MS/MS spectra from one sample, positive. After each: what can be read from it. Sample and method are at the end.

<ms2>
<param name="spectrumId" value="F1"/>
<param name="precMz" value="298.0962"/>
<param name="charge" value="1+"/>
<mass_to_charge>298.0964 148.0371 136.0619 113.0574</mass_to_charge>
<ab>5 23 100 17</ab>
<assignment>"precursor" "" "C5H6N5+" ""</assignment>
</ms2>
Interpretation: Ion formula C11H16N5O3S+; adduct and structure open. RT 4.7 min.

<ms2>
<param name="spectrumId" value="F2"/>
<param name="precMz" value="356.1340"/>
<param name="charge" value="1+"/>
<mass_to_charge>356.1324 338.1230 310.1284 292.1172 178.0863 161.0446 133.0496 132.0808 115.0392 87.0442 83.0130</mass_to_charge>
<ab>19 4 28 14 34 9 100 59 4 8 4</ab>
<assignment>"precursor" "" "C15H20NO6+ (CH2O2 lost)" "C15H18NO5+ (CH2O2 + H2O lost)" "C10H12NO2+" "C6H9O5+" "C5H9O4+" "C9H10N+" "" "C4H7O2+" ""</assignment>
</ms2>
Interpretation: C16H22NO8+; most likely C16H21NO8 as [M+H]+. No structure assigned. RT 4.5 min.
Possible structures for C16H21NO8 [M+H]+ (probability): 0.09 O=C(OCC(O)C(O)C(O)C(O)C(=O)O)C1Cc2ccccc2CN1 (in silico); 0.09 O=C(O)C1Cc2ccccc2CN1C(=O)C(O)C(O)C(O)C(O)CO (in silico); 0.82 other

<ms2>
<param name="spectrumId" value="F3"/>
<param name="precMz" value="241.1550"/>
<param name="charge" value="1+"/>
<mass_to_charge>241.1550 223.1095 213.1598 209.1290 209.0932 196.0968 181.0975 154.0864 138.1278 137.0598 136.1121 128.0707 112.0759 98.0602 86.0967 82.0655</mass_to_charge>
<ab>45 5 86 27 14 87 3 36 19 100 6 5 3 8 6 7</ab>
<assignment>"precursor" "" "C11H21N2O2+ (CO lost)" "C11H17N2O2+ (CH4O lost)" "" "C10H14NO3+ (C2H7N lost)" "" "C8H12NO2+ (C4H9NO lost)" "C9H16N+" "C8H9O2+" "C9H14N+" "C6H10NO2+" "" "C5H8NO+" "C5H12N+" "C5H8N+"</assignment>
</ms2>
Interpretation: Ion formula C12H21N2O3+; adduct and structure open. This ion alone may not settle the call. RT 4.3 min.

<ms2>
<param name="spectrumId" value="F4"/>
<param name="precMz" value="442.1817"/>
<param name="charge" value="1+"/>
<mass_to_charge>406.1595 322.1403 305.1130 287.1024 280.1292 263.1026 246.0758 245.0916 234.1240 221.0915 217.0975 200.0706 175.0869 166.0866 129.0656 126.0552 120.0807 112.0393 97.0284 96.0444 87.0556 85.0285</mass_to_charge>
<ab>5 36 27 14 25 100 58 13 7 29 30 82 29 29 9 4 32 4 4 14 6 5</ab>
<assignment>"C19H24N3O7+ (2 H2O lost)" "C15H20N3O5+" "C15H17N2O5+" "" "C13H18N3O4+" "C13H15N2O4+" "C13H12NO4+" "C13H13N2O3+" "C12H16N3O2+" "C11H13N2O3+" "C12H13N2O2+" "C12H10NO2+" "C10H11N2O+" "C9H12NO2+" "C5H9N2O2+" "C6H8NO2+" "C8H10N+" "" "" "C5H6NO+" "C3H7N2O+" "C4H5O2+"</assignment>
</ms2>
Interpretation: C19H28N3O9+; most likely C19H27N3O9 as [M+H]+. No structure assigned. RT 4.9 min.

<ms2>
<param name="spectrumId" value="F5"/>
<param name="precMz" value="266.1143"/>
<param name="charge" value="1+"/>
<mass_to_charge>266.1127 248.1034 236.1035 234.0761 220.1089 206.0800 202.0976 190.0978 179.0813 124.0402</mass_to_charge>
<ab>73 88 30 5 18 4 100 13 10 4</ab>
<assignment>"precursor" "C12H14N3O3+ (H2O lost)" "C11H14N3O3+ (CH2O lost)" "" "C11H14N3O2+ (CH2O2 lost)" "" "C11H12N3O+ (CH2O2 + H2O lost)" "C10H12N3O+ (C2H4O3 lost)" "C9H11N2O2+ (C3H5NO2 lost)" ""</assignment>
</ms2>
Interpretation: C12H16N3O4+; most likely C12H15N3O4 as [M+H]+. No structure assigned. RT 4.5 min.

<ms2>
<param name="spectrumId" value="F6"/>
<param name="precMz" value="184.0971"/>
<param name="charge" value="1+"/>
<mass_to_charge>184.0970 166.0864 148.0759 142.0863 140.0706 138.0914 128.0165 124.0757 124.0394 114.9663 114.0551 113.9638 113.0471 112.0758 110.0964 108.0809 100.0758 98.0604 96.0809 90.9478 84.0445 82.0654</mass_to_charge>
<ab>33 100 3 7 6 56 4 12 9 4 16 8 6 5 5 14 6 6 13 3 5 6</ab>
<assignment>"precursor" "C9H12NO2+ (H2O lost)" "" "C7H12NO2+ (C2H2O lost)" "C7H10NO2+ (C2H4O lost)" "C8H12NO+ (CH2O2 lost)" "" "C7H10NO+ (C2H4O2 lost)" "C6H6NO2+ (C3H8O lost)" "" "C5H8NO2+ (C4H6O lost)" "" "" "C6H10NO+ (C3H4O2 lost)" "C7H12N+ (C2H2O3 lost)" "C7H10N+ (C2H4O3 lost)" "C5H10NO+ (C4H4O2 lost)" "C5H8NO+ (C4H6O2 lost)" "C6H10N+ (C3H4O3 lost)" "" "C4H6NO+" "C5H8N+"</assignment>
</ms2>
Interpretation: Ion formula C9H14NO3+; adduct and structure open. RT 4.4 min.

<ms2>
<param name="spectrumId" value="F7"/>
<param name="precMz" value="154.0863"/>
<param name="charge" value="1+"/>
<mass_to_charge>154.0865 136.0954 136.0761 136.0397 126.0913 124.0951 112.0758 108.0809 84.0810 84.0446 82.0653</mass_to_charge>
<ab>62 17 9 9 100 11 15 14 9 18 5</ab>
<assignment>"precursor" "" "C8H10NO+ (H2O lost)" "" "C7H12NO+ (CO lost)" "" "C6H10NO+ (C2H2O lost)" "C7H10N+ (CH2O2 lost)" "C5H10N+ (C3H2O2 lost)" "C4H6NO+ (C4H6O lost)" "C5H8N+ (C3H4O2 lost)"</assignment>
</ms2>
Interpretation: Ion formula C8H12NO2+; adduct and structure open. RT 4.6 min.

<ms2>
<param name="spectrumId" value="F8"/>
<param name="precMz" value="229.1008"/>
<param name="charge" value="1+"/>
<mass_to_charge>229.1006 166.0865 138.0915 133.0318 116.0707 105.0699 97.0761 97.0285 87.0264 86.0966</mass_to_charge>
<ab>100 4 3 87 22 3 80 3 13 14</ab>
<assignment>"precursor" "C9H12NO2+ (CH5NS lost)" "" "C5H9O2S+ (C5H8N2 lost)" "C5H10NO2+" "" "C5H9N2+" "" "C4H7S+" "C5H12N+"</assignment>
</ms2>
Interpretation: Precursor ion composition C10H17N2O2S+; no structure assigned. RT 4.8 min.

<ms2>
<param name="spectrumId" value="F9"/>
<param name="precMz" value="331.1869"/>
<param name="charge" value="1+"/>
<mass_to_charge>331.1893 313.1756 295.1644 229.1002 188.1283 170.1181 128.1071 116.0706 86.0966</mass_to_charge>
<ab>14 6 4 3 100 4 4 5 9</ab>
<assignment>"precursor" "C15H25N2O5+ (H2O lost)" "" "" "C9H18NO3+" "" "C7H14NO+" "C5H10NO2+" "C5H12N+"</assignment>
</ms2>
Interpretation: C15H27N2O6+; most likely C15H26N2O6 as [M+H]+. No structure assigned. RT 4.8 min.

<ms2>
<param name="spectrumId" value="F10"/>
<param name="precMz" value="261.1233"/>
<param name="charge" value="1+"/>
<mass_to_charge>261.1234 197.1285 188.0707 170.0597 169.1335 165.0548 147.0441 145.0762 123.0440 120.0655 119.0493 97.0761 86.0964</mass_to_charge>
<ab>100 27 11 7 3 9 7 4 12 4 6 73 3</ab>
<assignment>"precursor" "" "C11H10NO2+ (C3H7NO lost)" "C11H8NO+ (C3H9NO2 lost)" "" "C9H9O3+ (C5H8N2 lost)" "C9H7O2+" "C9H9N2+" "C7H7O2+" "C4H10NO3+" "C8H7O+" "C5H9N2+" ""</assignment>
</ms2>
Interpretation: Tentative composition C14H17N2O3+. RT 4.7 min.

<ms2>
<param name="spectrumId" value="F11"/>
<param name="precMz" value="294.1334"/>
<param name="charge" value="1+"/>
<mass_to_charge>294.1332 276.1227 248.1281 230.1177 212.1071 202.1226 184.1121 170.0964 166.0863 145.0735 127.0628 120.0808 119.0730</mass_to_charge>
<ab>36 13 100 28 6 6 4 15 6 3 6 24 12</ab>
<assignment>"precursor" "" "C14H18NO3+ (CH2O2 lost)" "C14H16NO2+ (CH2O2 + H2O lost)" "C14H14NO+ (CH6O4 lost)" "C13H16NO+ (C2H4O4 lost)" "C13H14N+" "" "C9H12NO2+" "" "" "C8H10N+" "C8H9N+•"</assignment>
</ms2>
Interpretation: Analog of 2-[[(1R)-1-carboxy-2-phenylethyl]amino]pentanedioic acid (O=C(O)CCC(NC(Cc1ccccc1)C(=O)O)C(=O)O); mass difference -1.9793, +CH2 -O. So [M+H]+ of C15H19NO5. The formula is firmer than the structure. RT 4.8 min.

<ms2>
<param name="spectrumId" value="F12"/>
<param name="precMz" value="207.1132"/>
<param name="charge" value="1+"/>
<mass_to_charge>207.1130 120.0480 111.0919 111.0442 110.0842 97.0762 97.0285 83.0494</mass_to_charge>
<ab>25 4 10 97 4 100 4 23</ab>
<assignment>"precursor" "" "C6H11N2+ (C5H4O2 lost)" "C6H7O2+ (C5H8N2 lost)" "" "C5H9N2+" "" "C5H7O+"</assignment>
</ms2>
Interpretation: Ion formula C11H15N2O2+; adduct and structure open. RT 4.2 min.

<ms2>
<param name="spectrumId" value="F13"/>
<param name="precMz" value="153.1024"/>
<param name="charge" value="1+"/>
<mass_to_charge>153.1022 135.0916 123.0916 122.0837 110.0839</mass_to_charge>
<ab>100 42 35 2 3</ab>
<assignment>"precursor" "C8H11N2+ (H2O lost)" "C7H11N2+ (CH2O lost)" "" ""</assignment>
</ms2>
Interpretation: Ion formula C8H13N2O+; adduct and structure open. RT 4.5 min.

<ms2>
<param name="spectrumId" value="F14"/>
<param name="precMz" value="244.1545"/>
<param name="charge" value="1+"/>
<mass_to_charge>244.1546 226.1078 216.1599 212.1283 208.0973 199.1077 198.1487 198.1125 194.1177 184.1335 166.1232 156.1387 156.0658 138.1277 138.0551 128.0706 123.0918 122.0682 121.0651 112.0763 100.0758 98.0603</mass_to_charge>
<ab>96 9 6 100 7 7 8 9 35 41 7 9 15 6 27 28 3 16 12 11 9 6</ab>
<assignment>"precursor" "" "C11H22NO3+ (CO lost)" "C11H18NO3+ (CH4O lost)" "" "" "C11H20NO2+ (CH2O2 lost)" "C10H16NO3+ (C2H6O lost)" "C11H16NO2+ (CH6O2 lost)" "C10H18NO2+ (C2H4O2 lost)" "C10H16NO+ (C2H6O3 lost)" "C9H18NO+ (C3H4O3 lost)" "C7H10NO3+ (C5H12O lost)" "C9H16N+" "" "C6H10NO2+" "" "" "C8H9O+" "C6H10NO+" "C5H10NO+" "C5H8NO+"</assignment>
</ms2>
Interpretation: Ion formula C12H22NO4+; adduct and structure open. RT 4.7 min.

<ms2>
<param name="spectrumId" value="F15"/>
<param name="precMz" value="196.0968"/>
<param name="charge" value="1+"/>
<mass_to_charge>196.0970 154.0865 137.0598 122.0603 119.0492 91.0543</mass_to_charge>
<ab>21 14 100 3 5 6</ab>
<assignment>"precursor" "C8H12NO2+ (C2H2O lost)" "C8H9O2+ (C2H5NO lost)" "" "C8H7O+ (C2H7NO2 lost)" "C7H7+"</assignment>
</ms2>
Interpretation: Ion formula C10H14NO3+; adduct and structure open. RT 4.4 min.

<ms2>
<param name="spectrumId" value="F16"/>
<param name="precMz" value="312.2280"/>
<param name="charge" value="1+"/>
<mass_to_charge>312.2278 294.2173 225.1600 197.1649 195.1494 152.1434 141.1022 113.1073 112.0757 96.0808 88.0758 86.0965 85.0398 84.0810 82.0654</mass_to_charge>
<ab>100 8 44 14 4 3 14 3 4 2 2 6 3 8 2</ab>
<assignment>"precursor" "C16H28N3O2+ (H2O lost)" "C12H21N2O2+ (C4H9NO lost)" "C11H21N2O+" "C11H19N2O+" "C10H18N+" "C7H13N2O+" "C6H13N2+" "C6H10NO+" "" "C4H10NO+" "C5H12N+" "C3H5N2O+" "C5H10N+" "C5H8N+"</assignment>
</ms2>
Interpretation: Tentative composition C16H30N3O3+. RT 4.9 min.

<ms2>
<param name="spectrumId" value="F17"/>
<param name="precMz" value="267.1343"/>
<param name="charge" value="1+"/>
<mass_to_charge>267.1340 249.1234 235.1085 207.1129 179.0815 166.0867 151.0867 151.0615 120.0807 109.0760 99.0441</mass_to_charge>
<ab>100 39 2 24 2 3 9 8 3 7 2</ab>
<assignment>"precursor" "C13H17N2O3+ (H2O lost)" "C12H15N2O3+ (CH4O lost)" "C11H15N2O2+ (C2H4O2 lost)" "C9H11N2O2+ (C4H8O2 lost)" "C9H12NO2+" "C8H11N2O+" "" "C8H10N+" "C6H9N2+" "C5H7O2+"</assignment>
</ms2>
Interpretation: Ion formula C13H19N2O4+; adduct and structure open. RT 4.3 min.

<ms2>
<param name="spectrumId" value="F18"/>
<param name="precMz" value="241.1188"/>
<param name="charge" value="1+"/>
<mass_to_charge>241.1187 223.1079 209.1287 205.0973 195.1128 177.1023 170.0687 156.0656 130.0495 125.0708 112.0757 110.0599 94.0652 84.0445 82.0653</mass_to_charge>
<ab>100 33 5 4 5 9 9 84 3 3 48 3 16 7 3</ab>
<assignment>"precursor" "C11H15N2O3+ (H2O lost)" "" "C11H13N2O2+ (2 H2O lost)" "C10H15N2O2+ (CH2O2 lost)" "C10H13N2O+ (CH2O2 + H2O lost)" "C7H10N2O3+•" "C7H10NO3+ (C4H7NO lost)" "" "" "C6H10NO+" "" "C6H8N+" "C4H6NO+" ""</assignment>
</ms2>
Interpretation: Ion formula C11H17N2O4+; adduct and structure open. RT 4.6 min.

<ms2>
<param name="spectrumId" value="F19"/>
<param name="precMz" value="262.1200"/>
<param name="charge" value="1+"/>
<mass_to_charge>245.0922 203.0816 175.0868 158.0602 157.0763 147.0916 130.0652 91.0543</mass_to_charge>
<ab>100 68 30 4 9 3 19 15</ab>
<assignment>"C13H13N2O3+ (NH3 lost)" "C11H11N2O2+ (C2H5NO lost)" "C10H11N2O+ (C3H5NO2 lost)" "C10H8NO+" "C10H9N2+" "" "C9H8N+" "C7H7+"</assignment>
</ms2>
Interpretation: Ion formula C13H16N3O3+; adduct and structure open. RT 4.4 min.

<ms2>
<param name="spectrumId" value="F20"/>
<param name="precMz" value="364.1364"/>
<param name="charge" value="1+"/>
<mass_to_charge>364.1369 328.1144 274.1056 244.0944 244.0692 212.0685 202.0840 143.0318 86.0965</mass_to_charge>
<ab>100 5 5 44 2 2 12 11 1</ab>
<assignment>"precursor" "" "C13H17NNaO4+ (C3H6O3 lost)" "C12H15NNaO3+" "" "C11H11NNaO2+" "C10H13NNaO2+" "C4H8NaO4+" ""</assignment>
</ms2>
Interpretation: C16H23NNaO7+; most likely C16H23NO7 as [M+Na]+. No structure assigned. RT 4.9 min.
Possible structures for C16H23NO7 [M+Na]+ (probability): 0.30 COc1cc(C=CCNC(C=O)C(O)C(O)C(O)CO)ccc1O; 0.09 COC(=O)C(Cc1ccccc1)NC(C=O)C(O)C(O)C(O)CO (in silico); 0.61 other

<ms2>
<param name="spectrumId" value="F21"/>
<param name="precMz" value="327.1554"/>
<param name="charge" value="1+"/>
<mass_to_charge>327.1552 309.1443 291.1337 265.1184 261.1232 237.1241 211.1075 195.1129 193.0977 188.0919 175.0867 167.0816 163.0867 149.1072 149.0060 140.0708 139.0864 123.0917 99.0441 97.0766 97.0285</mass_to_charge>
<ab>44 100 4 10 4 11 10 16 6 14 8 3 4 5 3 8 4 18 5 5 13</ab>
<assignment>"precursor" "C15H21N2O5+ (H2O lost)" "C15H19N2O4+ (2 H2O lost)" "C13H17N2O4+ (C2H6O2 lost)" "" "C12H17N2O3+ (C3H6O3 lost)" "C10H15N2O3+" "C10H15N2O2+" "C10H13N2O2+" "C8H14NO4+" "C10H11N2O+" "" "" "C9H13N2+" "" "C7H10NO2+" "C7H11N2O+" "C7H11N2+" "C5H7O2+" "C5H9N2+" "C5H5O2+"</assignment>
</ms2>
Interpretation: Ion formula C15H23N2O6+; adduct and structure open. RT 4.7 min.

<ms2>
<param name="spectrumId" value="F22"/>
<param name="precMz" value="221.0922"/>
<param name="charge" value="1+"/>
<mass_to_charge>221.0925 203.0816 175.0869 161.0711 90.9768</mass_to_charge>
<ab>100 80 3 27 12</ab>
<assignment>"precursor" "C11H11N2O2+ (H2O lost)" "C10H11N2O+ (CH2O2 lost)" "C9H9N2O+ (C2H4O2 lost)" ""</assignment>
</ms2>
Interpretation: C11H13N2O3+; most likely C11H12N2O3 as [M+H]+. No structure assigned. RT 4.3 min.
Possible structures for C11H12N2O3 [M+H]+ (probability): 0.10 3-(6-methoxy-1H-benzimidazol-2-yl)propanoic acid, COc1ccc2nc(CCC(=O)O)[nH]c2c1; 0.90 other

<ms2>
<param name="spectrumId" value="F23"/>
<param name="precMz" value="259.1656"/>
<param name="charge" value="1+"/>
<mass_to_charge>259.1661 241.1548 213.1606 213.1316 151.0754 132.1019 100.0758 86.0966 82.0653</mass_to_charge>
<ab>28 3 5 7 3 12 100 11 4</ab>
<assignment>"precursor" "" "C11H21N2O2+ (CH2O2 lost)" "" "" "C6H14NO2+" "C5H10NO+" "C5H12N+" "C5H8N+"</assignment>
</ms2>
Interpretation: C12H23N2O4+; most likely C12H22N2O4 as [M+H]+. No structure assigned. Likely class: Carboxylic acids and derivatives. RT 4.4 min.

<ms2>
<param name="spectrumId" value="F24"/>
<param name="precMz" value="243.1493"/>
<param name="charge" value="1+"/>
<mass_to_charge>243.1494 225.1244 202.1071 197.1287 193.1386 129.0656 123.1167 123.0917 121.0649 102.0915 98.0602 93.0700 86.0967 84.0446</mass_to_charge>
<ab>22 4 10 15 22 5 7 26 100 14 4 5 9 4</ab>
<assignment>"precursor" "" "" "" "" "" "C9H15+" "C7H11N2+" "C8H9O+" "C5H12NO+" "C5H8NO+" "C7H9+" "C5H12N+" ""</assignment>
</ms2>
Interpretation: Ion formula C15H19N2O+; adduct and structure open. RT 4.8 min.

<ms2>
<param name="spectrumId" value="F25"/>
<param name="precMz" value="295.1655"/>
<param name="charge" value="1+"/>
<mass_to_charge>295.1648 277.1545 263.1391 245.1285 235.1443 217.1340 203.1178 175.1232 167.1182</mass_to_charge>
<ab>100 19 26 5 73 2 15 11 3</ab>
<assignment>"precursor" "C15H21N2O3+ (H2O lost)" "C14H19N2O3+ (CH4O lost)" "C14H17N2O2+ (CH6O2 lost)" "C13H19N2O2+ (C2H4O2 lost)" "" "C12H15N2O+ (C3H8O3 lost)" "C11H15N2+" "C9H15N2O+"</assignment>
</ms2>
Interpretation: C15H23N2O4+; most likely C15H22N2O4 as [M+H]+. No structure assigned. RT 4.4 min.

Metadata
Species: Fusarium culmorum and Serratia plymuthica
Acquired on: Q-Exactive
Preparation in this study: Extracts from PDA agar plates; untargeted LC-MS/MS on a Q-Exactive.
Treatment: co-culture interaction zone
Medium: PDA agar
Title: Fusarium - Serratia Interaction
